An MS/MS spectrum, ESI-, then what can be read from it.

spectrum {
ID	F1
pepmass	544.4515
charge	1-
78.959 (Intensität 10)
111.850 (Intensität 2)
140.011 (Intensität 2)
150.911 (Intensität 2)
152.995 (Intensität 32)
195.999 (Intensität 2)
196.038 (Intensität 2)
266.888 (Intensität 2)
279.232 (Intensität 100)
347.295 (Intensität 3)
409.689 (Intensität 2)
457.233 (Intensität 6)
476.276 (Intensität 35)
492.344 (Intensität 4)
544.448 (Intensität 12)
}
Unassigned. tR 10.6 min. CE 35.

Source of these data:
Species: Homo sapiens
Acquired on: Thermo Fusion Tribrid Orbitrap
Study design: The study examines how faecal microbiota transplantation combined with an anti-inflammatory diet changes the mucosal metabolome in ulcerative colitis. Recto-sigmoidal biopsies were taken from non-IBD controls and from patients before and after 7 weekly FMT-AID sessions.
Material: colon biopsy
Clinical group: ulcerative colitis
Treatment: before FMT-AID
This injection: sample source: Biopsy; factor: Pre-FMT
Project: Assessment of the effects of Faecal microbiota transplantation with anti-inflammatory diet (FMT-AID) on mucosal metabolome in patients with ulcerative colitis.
